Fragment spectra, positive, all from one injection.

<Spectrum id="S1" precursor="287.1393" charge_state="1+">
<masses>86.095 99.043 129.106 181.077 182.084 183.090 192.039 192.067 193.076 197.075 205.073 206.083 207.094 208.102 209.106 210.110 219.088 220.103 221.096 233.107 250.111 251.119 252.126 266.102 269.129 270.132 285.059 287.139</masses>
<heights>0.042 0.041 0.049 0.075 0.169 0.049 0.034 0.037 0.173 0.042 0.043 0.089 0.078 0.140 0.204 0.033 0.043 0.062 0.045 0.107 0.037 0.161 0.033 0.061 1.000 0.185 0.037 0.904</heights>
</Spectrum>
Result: Likely formula C16H18N2O3 ([M+H]+, ion C16H19N2O3+). Estimated probability 0.95. RT = 217 s.
Structure candidates for C16H18N2O3 [M+H]+, most likely first: 5-(9H-pyrido[3,4-b]indol-1-yl)pentane-1,2,5-triol, OCC(O)CCC(O)c1nccc2c1[nH]c1ccccc12 (in silico), p=8%; OCC(O)C(O)CCc1nccc2c1[nH]c1ccccc12 (in silico), p=5%; none of these, p=87%
Peak formulas, by exact mass: 99.043: C5H7O2+; 181.077: C12H9N2+; 182.084: C12H10N2+•; 193.076: C13H9N2+ loss of C3H10O3; 206.083: C11H12NO3+ loss of C5H7N; 207.094: C14H11N2+ loss of C2H8O3; 209.106: C14H13N2+ loss of C2H6O3; 233.107: C16H13N2+ loss of 3 H2O; 251.119: C16H15N2O+ loss of 2 H2O; 269.129: C16H17N2O2+ loss of H2O; 287.139: C16H19N2O3+ precursor

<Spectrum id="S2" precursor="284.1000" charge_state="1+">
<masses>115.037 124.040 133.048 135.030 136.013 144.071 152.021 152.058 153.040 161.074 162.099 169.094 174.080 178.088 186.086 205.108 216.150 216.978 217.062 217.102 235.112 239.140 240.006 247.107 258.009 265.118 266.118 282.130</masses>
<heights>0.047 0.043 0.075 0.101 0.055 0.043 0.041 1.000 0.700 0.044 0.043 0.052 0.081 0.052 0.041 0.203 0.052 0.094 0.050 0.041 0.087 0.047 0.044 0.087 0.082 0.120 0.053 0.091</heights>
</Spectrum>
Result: Likely formula C10H13N5O5 ([M+H]+, ion C10H14N5O5+). Class: Purine nucleosides. Estimated probability 0.90. RT = 48 s.
Structure candidates for C10H13N5O5 [M+H]+, most likely first: Guanosine, Nc1nc2c(ncn2C2OC(CO)C(O)C2O)c(=O)[nH]1, p=21%; Nc1nc2c(ncn2CC2OC(O)C(O)C2O)c(=O)[nH]1, p=8%; 7-beta-Ribofuranosylguanine, Nc1nc2ncn(C3OC(CO)C(O)C3O)c2c(=O)[nH]1, p=6%; none of these, p=65%
Peak formulas, by exact mass: 124.040: C6H6NO2+; 152.058: C5H6N5O+; 153.040: C5H5N4O2+

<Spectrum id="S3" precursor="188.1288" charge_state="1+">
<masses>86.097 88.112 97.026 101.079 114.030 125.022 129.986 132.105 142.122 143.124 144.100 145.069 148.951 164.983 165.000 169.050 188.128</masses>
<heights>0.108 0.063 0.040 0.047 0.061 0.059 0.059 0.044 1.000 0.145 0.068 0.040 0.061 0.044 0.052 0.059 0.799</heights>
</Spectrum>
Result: Likely formula C9H17NO3 ([M+H]+, ion C9H18NO3+). Estimated probability 0.98. RT = 49 s.
Peak formulas, by exact mass: 86.097: C5H12N+; 88.112: C5H14N+; 142.122: C8H16NO+ loss of CH2O2; 188.128: C9H18NO3+ precursor

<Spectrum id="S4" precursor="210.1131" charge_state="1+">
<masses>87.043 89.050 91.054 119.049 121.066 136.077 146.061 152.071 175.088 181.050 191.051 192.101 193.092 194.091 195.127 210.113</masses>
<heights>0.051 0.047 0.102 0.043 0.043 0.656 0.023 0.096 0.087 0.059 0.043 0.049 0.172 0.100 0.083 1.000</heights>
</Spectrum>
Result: Likely formula C11H15NO3 ([M+H]+, ion C11H16NO3+). Estimated probability 0.94. RT = 191 s.
Structure candidates for C11H15NO3 [M+H]+, most likely first: Tyrosine ethyl ester, CCOC(=O)C(N)Cc1ccc(O)cc1, p=10%; none of these, p=90%
Peak formulas, by exact mass: 91.054: C7H7+; 119.049: C8H7O+ loss of C3H9NO2; 121.066: C8H9O+ loss of C3H7NO2; 136.077: C8H10NO+ loss of C3H6O2; 152.071: C8H10NO2+ loss of C3H6O; 192.101: C11H14NO2+ loss of H2O; 210.113: C11H16NO3+ precursor

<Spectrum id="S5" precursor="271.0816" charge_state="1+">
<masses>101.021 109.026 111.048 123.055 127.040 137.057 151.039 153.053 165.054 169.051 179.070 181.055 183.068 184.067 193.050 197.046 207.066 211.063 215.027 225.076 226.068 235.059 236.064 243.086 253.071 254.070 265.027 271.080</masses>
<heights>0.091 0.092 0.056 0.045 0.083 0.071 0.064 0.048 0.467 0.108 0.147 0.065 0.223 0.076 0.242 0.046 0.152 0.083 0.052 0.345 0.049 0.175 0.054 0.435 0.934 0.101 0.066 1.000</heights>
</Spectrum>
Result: Ion formula C12H15O7+; adduct and structure open. Estimated probability 0.98. RT = 138 s.
Peak formulas, by exact mass: 127.040: C6H7O3+; 151.039: C8H7O3+; 165.054: C9H9O3+; 169.051: C8H9O4+; 179.070: C10H11O3+ loss of C2H4O4; 193.050: C10H9O4+ loss of C2H6O3; 197.046: C9H9O5+ loss of C3H6O2; 207.066: C11H11O4+ loss of CH2O2 + H2O; 225.076: C11H13O5+ loss of CH2O2; 243.086: C11H15O6+ loss of CO; 253.071: C12H13O6+ loss of H2O; 271.080: C12H15O7+ precursor

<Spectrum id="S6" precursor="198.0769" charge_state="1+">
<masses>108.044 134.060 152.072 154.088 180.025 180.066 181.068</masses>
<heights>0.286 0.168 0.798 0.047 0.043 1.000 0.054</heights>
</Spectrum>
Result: Level 3: related to the [M+H]+ ion of DIBOA, O=C1C(O)Oc2ccccc2N1O, with +CH4 (+16.0313 Da). That gives C9H11NO4 ([M+H]+). The scaffold is a hypothesis. RT = 161 s.
Peak formulas, by exact mass: 108.044: C6H6NO+ loss of C3H6O3; 134.060: C8H8NO+ loss of CH2O2 + H2O; 152.072: C8H10NO2+ loss of CH2O2; 154.088: C8H12NO2+ loss of CO2; 180.066: C9H10NO3+ loss of H2O

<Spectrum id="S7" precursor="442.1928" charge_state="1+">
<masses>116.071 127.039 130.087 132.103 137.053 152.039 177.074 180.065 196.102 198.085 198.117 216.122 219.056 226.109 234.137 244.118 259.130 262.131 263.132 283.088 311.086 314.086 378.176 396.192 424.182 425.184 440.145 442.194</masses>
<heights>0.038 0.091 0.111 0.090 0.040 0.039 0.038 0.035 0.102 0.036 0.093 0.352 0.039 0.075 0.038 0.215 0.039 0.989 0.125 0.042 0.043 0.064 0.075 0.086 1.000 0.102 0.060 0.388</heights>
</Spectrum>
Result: Likely formula C17H31NO12 ([M+H]+, ion C17H32NO12+). Estimated probability 0.95. RT = 30 s.
Peak formulas, by exact mass: 127.039: C6H7O3+; 130.087: C6H12NO2+; 132.103: C6H14NO2+; 216.122: C10H18NO4+; 226.109: C11H16NO4+; 244.118: C11H18NO5+; 262.131: C11H20NO6+; 378.176: C16H28NO9+ loss of CH2O2 + H2O; 424.182: C17H30NO11+ loss of H2O; 442.194: C17H32NO12+ precursor

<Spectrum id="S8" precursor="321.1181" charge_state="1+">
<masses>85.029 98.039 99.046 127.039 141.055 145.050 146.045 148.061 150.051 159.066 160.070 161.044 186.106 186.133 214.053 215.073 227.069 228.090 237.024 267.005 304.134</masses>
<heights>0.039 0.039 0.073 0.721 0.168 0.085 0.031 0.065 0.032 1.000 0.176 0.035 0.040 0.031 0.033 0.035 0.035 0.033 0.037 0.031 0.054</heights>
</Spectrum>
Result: Likely formula C13H20O9 ([M+H]+, ion C13H21O9+). Estimated probability 0.91. RT = 119 s.
Structure candidates for C13H20O9 [M+H]+, most likely first: COC1=CC(=O)OC(C)C1OC1OC(CO)C(O)C(O)C1O (in silico), p=16%; none of these, p=84%
Peak formulas, by exact mass: 127.039: C6H7O3+; 141.055: C7H9O3+; 145.050: C6H9O4+; 159.066: C7H11O4+

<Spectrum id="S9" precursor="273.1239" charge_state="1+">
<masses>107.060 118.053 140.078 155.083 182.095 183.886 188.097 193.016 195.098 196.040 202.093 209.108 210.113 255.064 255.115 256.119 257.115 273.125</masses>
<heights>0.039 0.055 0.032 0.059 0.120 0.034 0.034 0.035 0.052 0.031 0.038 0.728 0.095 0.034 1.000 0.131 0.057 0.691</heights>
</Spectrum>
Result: Likely formula C15H16N2O3 ([M+H]+, ion C15H17N2O3+). Estimated probability 0.94. RT = 217 s.
Peak formulas, by exact mass: 155.083: C7H11N2O2+; 182.095: C10H14O3+•; 209.108: C14H13N2+ loss of CH2O2 + H2O; 255.115: C15H15N2O2+ loss of H2O; 273.125: C15H17N2O3+ precursor

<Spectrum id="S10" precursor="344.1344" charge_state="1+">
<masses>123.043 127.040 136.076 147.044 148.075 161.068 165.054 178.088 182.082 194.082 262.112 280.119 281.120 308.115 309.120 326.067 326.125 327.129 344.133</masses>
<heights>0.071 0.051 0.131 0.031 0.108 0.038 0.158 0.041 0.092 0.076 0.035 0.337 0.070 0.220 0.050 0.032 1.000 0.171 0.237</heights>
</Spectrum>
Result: Ion formula C15H22NO8+; adduct and structure open. Estimated probability 1.00. RT = 37 s.
Peak formulas, by exact mass: 127.040: C6H7O3+; 136.076: C8H10NO+; 148.075: C9H10NO+; 165.054: C9H9O3+; 182.082: C9H12NO3+; 194.082: C10H12NO3+; 280.119: C14H18NO5+ loss of CH2O2 + H2O; 308.115: C15H18NO6+ loss of 2 H2O; 326.125: C15H20NO7+ loss of H2O; 344.133: C15H22NO8+ precursor

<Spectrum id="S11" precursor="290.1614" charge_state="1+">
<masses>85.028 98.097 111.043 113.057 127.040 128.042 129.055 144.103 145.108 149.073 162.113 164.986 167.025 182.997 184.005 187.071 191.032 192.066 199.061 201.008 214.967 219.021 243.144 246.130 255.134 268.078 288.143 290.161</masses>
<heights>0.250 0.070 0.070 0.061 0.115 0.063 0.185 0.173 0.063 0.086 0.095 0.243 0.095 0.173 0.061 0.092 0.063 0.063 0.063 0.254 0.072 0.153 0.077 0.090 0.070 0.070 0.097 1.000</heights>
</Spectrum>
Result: Lipid: CAR 6:1;O2 (C13H23NO6, [M+H]+). RT = 75 s.
Peak formulas, by exact mass: 85.028: C4H5O2+; 98.097: C6H12N+; 111.043: C6H7O2+; 127.040: C6H7O3+; 129.055: C6H9O3+; 144.103: C7H14NO2+; 162.113: C7H16NO3+; 192.066: C10H10NO3+ loss of C3H14O3; 290.161: C13H24NO6+ precursor

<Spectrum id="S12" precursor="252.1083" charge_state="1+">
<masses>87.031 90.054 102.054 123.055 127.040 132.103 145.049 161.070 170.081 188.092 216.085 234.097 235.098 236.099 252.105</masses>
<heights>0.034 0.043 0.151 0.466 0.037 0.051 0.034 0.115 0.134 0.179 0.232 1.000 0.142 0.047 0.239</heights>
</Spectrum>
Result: Likely formula C9H17NO7 ([M+H]+, ion C9H18NO7+). Estimated probability 0.92. RT = 24 s.
Structure candidates for C9H17NO7 [M+H]+, most likely first: N-(1-Deoxy-1-fructosyl)alanine, CC(NCC1(O)OC(CO)C(O)C1O)C(=O)O, p=20%; N-(1-deoxy-fructopyranos-1-yl)-alanine betaine, CC(NCC1(O)OCC(O)C(O)C1O)C(=O)O, p=16%; CC(NC(C=O)C(O)C(O)C(O)CO)C(=O)O, p=14%; CC(NCC(=O)C(O)C(O)C(O)CO)C(=O)O, p=4%; none of these, p=46%
Peak formulas, by exact mass: 90.054: C3H8NO2+; 102.054: C4H8NO2+; 132.103: C6H14NO2+; 170.081: C8H12NO3+ loss of CH6O4; 188.092: C8H14NO4+ loss of CH2O2 + H2O; 234.097: C9H16NO6+ loss of H2O

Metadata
Sample origin: Mus musculus
MS platform: maXis
Treatment: saline, Streptococcus
Material: liver
Data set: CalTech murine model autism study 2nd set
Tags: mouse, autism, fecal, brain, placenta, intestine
